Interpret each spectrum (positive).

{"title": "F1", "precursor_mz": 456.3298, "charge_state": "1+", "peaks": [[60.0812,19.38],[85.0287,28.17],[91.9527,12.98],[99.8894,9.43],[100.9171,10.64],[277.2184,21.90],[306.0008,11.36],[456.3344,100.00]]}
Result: CAR 18:2;O2, C25H45NO6, [M+H]+; acylcarnitine by its class-specific fragments. Only the carbons, unsaturation and extra oxygens of the chain are known. Eluted at 101 s. CE 27.5.
Peaks: 456.3344 = C25H46NO6+ precursor | 277.2184 = C18H29O2+ | 85.0287 = C4H5O2+ | 60.0812 = C3H10N+

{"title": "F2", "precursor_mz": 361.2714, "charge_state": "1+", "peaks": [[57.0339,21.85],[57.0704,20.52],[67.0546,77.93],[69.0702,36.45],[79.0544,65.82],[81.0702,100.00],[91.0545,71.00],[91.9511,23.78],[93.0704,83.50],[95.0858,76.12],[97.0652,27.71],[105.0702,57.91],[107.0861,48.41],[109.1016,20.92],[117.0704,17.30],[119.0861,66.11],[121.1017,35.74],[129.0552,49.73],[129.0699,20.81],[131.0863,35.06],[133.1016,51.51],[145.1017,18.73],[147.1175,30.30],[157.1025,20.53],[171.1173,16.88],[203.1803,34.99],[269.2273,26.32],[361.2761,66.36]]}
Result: Ion formula C23H37O3+; adduct and structure open. (p = 1.00). Eluted at 138 s. CE 27.5.
Peaks: 361.2761 = C23H37O3+ precursor | 269.2273 = C20H29+ (C3H8O3 lost) | 203.1803 = C15H23+ | 171.1173 = C13H15+ | 157.1025 = C12H13+ | 147.1175 = C11H15+ | 145.1017 = C11H13+ | 133.1016 = C10H13+ | 131.0863 = C10H11+ | 129.0699 = C10H9+ | 129.0552 = C6H9O3+ | 121.1017 = C9H13+ | 119.0861 = C9H11+ | 117.0704 = C9H9+ | 109.1016 = C8H13+ | 107.0861 = C8H11+ | 105.0702 = C8H9+ | 97.0652 = C6H9O+ | 95.0858 = C7H11+ | 93.0704 = C7H9+ | 91.0545 = C7H7+ | 81.0702 = C6H9+ | 79.0544 = C6H7+ | 69.0702 = C5H9+ | 67.0546 = C5H7+ | 57.0704 = C4H9+ | 57.0339 = C3H5O+

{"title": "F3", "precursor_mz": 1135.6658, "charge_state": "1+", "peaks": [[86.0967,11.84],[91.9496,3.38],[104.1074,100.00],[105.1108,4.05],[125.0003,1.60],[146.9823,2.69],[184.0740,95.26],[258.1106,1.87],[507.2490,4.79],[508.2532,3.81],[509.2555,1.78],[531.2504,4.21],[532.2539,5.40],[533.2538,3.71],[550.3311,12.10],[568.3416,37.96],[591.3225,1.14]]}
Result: Ion formula C60H101N2O14P2+; adduct and structure open. (p = 0.91). Eluted at 151 s. CE 27.5.
Peaks: 184.0740 = C5H15NO4P+ | 104.1074 = C5H14NO+ | 86.0967 = C5H12N+

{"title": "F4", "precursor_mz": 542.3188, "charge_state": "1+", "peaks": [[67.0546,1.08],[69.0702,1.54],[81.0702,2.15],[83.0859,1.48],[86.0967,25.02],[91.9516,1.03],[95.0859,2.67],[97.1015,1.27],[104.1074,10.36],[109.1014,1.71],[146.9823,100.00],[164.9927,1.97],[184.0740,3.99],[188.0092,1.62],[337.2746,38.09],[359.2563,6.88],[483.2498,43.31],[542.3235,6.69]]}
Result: Ion formula C26H50NNaO7P+; adduct and structure open. Likely class: Glycerophospholipids. (p = 0.98). Eluted at 151 s. CE 27.5.
Peaks: 542.3235 = C26H50NNaO7P+ precursor | 483.2498 = C23H41NaO7P+ (C3H9N lost) | 359.2563 = C21H36NaO3+ | 146.9823 = C2H5NaO4P+ | 104.1074 = C5H14NO+ | 86.0967 = C5H12N+

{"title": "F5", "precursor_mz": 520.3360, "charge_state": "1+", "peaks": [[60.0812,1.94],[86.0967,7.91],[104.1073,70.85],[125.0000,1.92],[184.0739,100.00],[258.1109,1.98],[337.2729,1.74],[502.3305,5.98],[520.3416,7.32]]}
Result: Ion formula C26H51NO7P+; adduct and structure open. Likely class: Glycerophospholipids. (p = 1.00). Eluted at 171 s. CE 27.5.
Peaks: 520.3416 = C26H51NO7P+ precursor | 502.3305 = C26H49NO6P+ (H2O lost) | 184.0739 = C5H15NO4P+ | 104.1073 = C5H14NO+ | 86.0967 = C5H12N+

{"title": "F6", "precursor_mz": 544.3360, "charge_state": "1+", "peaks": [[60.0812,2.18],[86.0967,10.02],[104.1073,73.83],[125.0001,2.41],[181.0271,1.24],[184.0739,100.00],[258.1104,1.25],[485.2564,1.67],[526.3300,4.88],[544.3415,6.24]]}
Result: Lipid LPC 20:4 (C28H50NO7P, [M+H]+); chains and positions are not fixed. (p = 0.93). Eluted at 171 s. CE 27.5.
Peaks: 544.3415 = C28H51NO7P+ precursor | 526.3300 = C28H49NO6P+ (H2O lost) | 184.0739 = C5H15NO4P+ | 104.1073 = C5H14NO+ | 86.0967 = C5H12N+

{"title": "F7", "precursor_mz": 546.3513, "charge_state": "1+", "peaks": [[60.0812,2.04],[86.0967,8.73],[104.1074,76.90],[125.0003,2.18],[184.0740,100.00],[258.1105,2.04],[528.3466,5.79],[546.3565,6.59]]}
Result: Ion formula C28H53NO7P+; adduct and structure open. Likely class: Glycerophospholipids. (p = 1.00). Eluted at 176 s. CE 27.5.
Peaks: 546.3565 = C28H53NO7P+ precursor | 528.3466 = C28H51NO6P+ (H2O lost) | 184.0740 = C5H15NO4P+ | 104.1074 = C5H14NO+ | 86.0967 = C5H12N+

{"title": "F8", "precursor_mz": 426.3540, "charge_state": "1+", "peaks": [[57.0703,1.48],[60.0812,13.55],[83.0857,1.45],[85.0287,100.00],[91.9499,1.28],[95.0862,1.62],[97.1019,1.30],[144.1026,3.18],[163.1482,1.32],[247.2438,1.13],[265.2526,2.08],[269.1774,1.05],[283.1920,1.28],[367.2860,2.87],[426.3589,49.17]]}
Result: Ion formula C25H48NO4+; adduct and structure open. Likely class: Fatty Acyls. (p = 1.00). Eluted at 189 s. CE 27.5.
Peaks: 426.3589 = C25H48NO4+ precursor | 85.0287 = C4H5O2+ | 60.0812 = C3H10N+

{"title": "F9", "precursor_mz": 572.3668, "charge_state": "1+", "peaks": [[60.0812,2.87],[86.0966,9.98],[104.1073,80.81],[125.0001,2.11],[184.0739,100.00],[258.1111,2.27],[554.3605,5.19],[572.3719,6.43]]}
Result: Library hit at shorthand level: LPC 22:4 | C30H54NO7P | [M+H]+. Compound class: lysophosphatidylcholine. Eluted at 192 s. CE 27.5.
Peaks: 572.3719 = C30H55NO7P+ precursor | 554.3605 = C30H53NO6P+ (H2O lost) | 258.1111 = C8H21NO6P+ | 184.0739 = C5H15NO4P+ | 125.0001 = C2H6O4P+ | 104.1073 = C5H14NO+

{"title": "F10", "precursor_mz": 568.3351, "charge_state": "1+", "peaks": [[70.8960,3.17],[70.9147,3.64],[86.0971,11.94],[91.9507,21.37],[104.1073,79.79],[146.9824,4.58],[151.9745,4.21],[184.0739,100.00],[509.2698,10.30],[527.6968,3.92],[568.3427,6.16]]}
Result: Ion formula C28H52NNaO7P+; adduct and structure open. Likely class: Glycerophospholipids. (p = 0.92). Eluted at 193 s. CE 27.5.
Peaks: 568.3427 = C28H52NNaO7P+ precursor | 151.9745 = C2H3NO5P+ | 146.9824 = C2H5NaO4P+ | 104.1073 = C5H14NO+ | 86.0971 = C5H12N+

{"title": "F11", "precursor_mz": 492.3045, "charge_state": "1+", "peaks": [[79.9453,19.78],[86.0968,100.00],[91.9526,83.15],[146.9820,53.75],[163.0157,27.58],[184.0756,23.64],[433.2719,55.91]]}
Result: Unknown. Eluted at 205 s. CE 27.5.

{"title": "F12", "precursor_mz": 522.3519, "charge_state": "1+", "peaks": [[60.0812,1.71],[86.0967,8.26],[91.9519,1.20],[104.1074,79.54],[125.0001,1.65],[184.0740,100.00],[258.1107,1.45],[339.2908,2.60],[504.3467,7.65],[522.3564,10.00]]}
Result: Lipid LPC 18:1 (C26H52NO7P, [M+H]+), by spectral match. The chain is known only by its carbons and double bonds. (lysophosphatidylcholine). Eluted at 207 s. CE 27.5.
Peaks: 522.3564 = C26H53NO7P+ precursor | 504.3467 = C26H51NO6P+ (H2O lost) | 339.2908 = C21H39O3+ | 258.1107 = C8H21NO6P+ | 184.0740 = C5H15NO4P+ | 104.1074 = C5H14NO+ | 86.0967 = C5H12N+ | 60.0812 = C3H10N+

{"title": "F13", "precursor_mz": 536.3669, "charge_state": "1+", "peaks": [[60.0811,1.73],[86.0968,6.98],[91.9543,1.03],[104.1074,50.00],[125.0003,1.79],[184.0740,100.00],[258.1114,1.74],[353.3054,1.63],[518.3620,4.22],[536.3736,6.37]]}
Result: Likely formula C27H54NO7P ([M+H]+, ion C27H55NO7P+). Likely class: Glycerophospholipids. (p = 0.97). Eluted at 218 s. CE 27.5.
Ranked candidates for C27H54NO7P [M+H]+: 13% CCCCCCC1CC1CCCCCCCCCC(=O)OCC(O)COP(=O)([O-])OCC[N+](C)(C)C | 87% other
Peaks: 536.3736 = C27H55NO7P+ precursor | 518.3620 = C27H53NO6P+ (H2O lost) | 184.0740 = C5H15NO4P+ | 104.1074 = C5H14NO+ | 86.0968 = C5H12N+

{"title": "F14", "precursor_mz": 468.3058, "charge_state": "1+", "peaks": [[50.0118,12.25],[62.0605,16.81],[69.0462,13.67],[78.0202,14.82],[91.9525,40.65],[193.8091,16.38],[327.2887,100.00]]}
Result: Level 3: LPE 17:0 | C22H46NO7P | [M+H]+. Eluted at 225 s. CE 27.5.
Peaks: 327.2887 = C20H39O3+ | 62.0605 = C2H8NO+

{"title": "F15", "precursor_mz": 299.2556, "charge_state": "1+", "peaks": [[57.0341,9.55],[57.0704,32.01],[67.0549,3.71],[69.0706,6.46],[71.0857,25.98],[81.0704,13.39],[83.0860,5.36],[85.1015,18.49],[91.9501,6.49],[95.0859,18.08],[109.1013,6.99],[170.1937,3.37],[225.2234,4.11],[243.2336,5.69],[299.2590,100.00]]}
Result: Ion formula C18H35O3+; adduct and structure open. Likely class: Glycerolipids. May be an in-source fragment. (p = 1.00). Eluted at 230 s. CE 27.5.
Peaks: 299.2590 = C18H35O3+ precursor | 243.2336 = C15H31O2+ (C3H4O lost) | 225.2234 = C15H29O+ (C3H6O2 lost) | 109.1013 = C8H13+ | 95.0859 = C7H11+ | 85.1015 = C6H13+ | 83.0860 = C6H11+ | 81.0704 = C6H9+ | 71.0857 = C5H11+ | 69.0706 = C5H9+ | 67.0549 = C5H7+ | 57.0704 = C4H9+ | 57.0341 = C3H5O+

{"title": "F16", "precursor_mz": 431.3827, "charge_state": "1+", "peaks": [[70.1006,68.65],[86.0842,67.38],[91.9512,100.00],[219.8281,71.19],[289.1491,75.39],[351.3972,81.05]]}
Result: No confident match or formula. Eluted at 267 s. CE 27.5.

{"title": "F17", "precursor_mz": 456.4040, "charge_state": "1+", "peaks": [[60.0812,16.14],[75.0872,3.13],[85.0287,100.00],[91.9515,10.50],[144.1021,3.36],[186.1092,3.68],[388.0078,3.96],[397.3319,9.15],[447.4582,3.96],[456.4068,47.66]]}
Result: [M+H]+ of CAR 20:0, C27H53NO4 (rule-based lipid annotation). Eluted at 276 s. CE 27.5.
Peaks: 456.4068 = C27H54NO4+ precursor | 397.3319 = C24H45O4+ (C3H9N lost) | 85.0287 = C4H5O2+ | 60.0812 = C3H10N+

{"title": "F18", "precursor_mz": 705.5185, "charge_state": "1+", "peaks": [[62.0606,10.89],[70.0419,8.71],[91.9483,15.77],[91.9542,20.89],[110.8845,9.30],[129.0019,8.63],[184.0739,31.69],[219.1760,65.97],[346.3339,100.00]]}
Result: No confident match or formula. Eluted at 279 s. CE 27.5.

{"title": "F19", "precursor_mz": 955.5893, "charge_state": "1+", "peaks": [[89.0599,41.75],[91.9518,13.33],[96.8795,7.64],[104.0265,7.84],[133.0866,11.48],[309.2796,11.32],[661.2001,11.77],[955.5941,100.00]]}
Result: Unassigned. Eluted at 282 s. CE 27.5.

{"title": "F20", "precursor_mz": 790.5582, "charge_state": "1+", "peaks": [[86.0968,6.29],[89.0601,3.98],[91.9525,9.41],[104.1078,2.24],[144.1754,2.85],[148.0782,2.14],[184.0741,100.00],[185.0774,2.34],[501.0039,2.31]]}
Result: Likely formula C42H80NO10P ([M+H]+, ion C42H81NO10P+). Likely class: Glycerophospholipids. (p = 0.92). Eluted at 284 s. CE 27.5.
Peaks: 184.0741 = C5H15NO4P+ | 86.0968 = C5H12N+

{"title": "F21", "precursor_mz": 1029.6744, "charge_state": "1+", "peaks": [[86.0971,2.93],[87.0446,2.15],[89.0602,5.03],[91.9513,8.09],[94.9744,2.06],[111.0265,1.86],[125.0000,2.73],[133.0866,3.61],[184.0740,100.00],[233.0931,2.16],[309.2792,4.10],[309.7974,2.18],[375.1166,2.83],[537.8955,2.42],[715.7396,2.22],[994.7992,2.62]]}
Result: Unknown. Eluted at 286 s. CE 27.5.

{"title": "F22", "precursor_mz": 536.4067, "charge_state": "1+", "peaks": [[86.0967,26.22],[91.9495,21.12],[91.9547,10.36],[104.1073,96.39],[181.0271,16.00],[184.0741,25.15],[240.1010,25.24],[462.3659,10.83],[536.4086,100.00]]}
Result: Likely formula C28H58NO6P ([M+H]+, ion C28H59NO6P+). Likely class: Glycerophospholipids. (p = 0.92). Eluted at 312 s. CE 27.5.
Peaks: 536.4086 = C28H59NO6P+ precursor | 184.0741 = C5H15NO4P+ | 181.0271 = C5H10O5P+ | 104.1073 = C5H14NO+ | 86.0967 = C5H12N+

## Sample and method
Species: Mus musculus
Acquired on: Thermo Q Exactive Orbitrap
Medium: control diet
Material: blood plasma
Treatment: vehicle
Run details: chromatography: Reversed phase; Thermo Acclaim C30 (150 x 2.1mm,3um); diet: ctrl; sample source: Plasma
Project: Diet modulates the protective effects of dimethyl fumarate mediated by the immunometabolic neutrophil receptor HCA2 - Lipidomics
